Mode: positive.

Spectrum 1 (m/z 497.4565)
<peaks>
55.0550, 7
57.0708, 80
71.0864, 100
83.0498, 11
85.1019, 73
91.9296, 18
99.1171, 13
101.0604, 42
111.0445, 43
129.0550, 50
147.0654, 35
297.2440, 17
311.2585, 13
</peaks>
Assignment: Composition C31H61O4+; not identified further. Retention 14.7 min.
Annotated peaks: 311.2585: C19H35O3+ loss of C12H26O; 297.2440: C18H33O3+; 147.0654: C6H11O4+; 129.0550: C6H9O3+; 111.0445: C6H7O2+; 101.0604: C5H9O2+; 99.1171: C7H15+; 85.1019: C6H13+; 83.0498: C5H7O+; 71.0864: C5H11+; 57.0708: C4H9+; 55.0550: C4H7+

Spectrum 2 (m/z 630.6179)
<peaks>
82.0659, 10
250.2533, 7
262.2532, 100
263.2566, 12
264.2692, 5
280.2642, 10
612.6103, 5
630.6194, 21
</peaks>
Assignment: Composition C42H80NO2+; not identified further. Class: Fatty Acyls. Retention 14.6 min.
Annotated peaks: 630.6194: C42H80NO2+ precursor; 612.6103: C42H78NO+ loss of H2O; 280.2642: C18H34NO+; 264.2692: C18H34N+; 262.2532: C18H32N+; 250.2533: C17H32N+; 82.0659: C5H8N+

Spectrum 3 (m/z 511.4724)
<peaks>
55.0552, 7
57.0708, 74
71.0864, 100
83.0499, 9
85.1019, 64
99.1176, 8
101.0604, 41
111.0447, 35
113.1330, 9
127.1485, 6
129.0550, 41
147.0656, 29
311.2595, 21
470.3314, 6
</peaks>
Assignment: Composition C32H63O4+; not identified further. Retention 14.7 min.
Annotated peaks: 311.2595: C19H35O3+; 147.0656: C6H11O4+; 129.0550: C6H9O3+; 127.1485: C9H19+; 113.1330: C8H17+; 111.0447: C6H7O2+; 101.0604: C5H9O2+; 99.1176: C7H15+; 85.1019: C6H13+; 83.0499: C5H7O+; 71.0864: C5H11+; 57.0708: C4H9+; 55.0552: C4H7+

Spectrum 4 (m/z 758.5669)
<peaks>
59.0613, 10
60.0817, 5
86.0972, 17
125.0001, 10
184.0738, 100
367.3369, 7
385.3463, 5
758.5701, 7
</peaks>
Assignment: Level 3: PC 34:2 | C42H80NO8P | [M+H]+. Retention 14.7 min.
Annotated peaks: 758.5701: C42H81NO8P+ precursor; 385.3463: C27H45O+; 367.3369: C27H43+; 125.0001: C2H6O4P+; 86.0972: C5H12N+; 60.0817: C3H10N+

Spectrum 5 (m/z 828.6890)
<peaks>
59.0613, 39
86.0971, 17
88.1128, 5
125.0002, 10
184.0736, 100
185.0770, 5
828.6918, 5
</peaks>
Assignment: Lipid: PC O-40:2 (C48H94NO7P, [M+H]+). Sum composition; the individual chains are not resolved. Retention 14.6 min.
Annotated peaks: 828.6918: C48H95NO7P+ precursor; 125.0002: C2H6O4P+; 88.1128: C5H14N+; 86.0971: C5H12N+

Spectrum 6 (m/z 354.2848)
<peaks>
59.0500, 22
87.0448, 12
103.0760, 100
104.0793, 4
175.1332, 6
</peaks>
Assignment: Likely formula C17H36O6 ([M+NH4]+, ion C17H40NO6+). Retention 14.8 min.
Annotated peaks: 175.1332: C9H19O3+ loss of C8H21NO3; 103.0760: C5H11O2+; 87.0448: C4H7O2+; 59.0500: C3H7O+
Possible structures for C17H36O6 [M+NH4]+ (probability): CCCCOCCOCCOCOCCOCCOCCCC: 0.42; none of these: 0.58

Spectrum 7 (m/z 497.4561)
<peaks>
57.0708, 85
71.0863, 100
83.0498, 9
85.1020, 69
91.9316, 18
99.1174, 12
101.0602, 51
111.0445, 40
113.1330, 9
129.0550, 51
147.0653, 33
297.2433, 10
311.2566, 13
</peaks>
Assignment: Composition C31H61O4+; not identified further. Class: Fatty Acyls. Retention 14.6 min.
Annotated peaks: 297.2433: C18H33O3+; 147.0653: C6H11O4+; 129.0550: C6H9O3+; 113.1330: C8H17+; 111.0445: C6H7O2+; 101.0602: C5H9O2+; 99.1174: C7H15+; 85.1020: C6H13+; 83.0498: C5H7O+; 71.0863: C5H11+; 57.0708: C4H9+

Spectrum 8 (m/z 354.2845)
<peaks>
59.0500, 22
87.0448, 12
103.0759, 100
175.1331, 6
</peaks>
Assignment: Likely formula C17H36O6 ([M+NH4]+, ion C17H40NO6+). Class: Organooxygen compounds. Retention 14.6 min.
Annotated peaks: 175.1331: C9H19O3+ loss of C8H21NO3; 103.0759: C5H11O2+; 87.0448: C4H7O2+; 59.0500: C3H7O+
Possible structures for C17H36O6 [M+NH4]+ (probability): CCCCOCCOCCOCOCCOCCOCCCC: 0.42; none of these: 0.58

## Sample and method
Organism: Homo sapiens
MS platform: Q-Exactive
Preparation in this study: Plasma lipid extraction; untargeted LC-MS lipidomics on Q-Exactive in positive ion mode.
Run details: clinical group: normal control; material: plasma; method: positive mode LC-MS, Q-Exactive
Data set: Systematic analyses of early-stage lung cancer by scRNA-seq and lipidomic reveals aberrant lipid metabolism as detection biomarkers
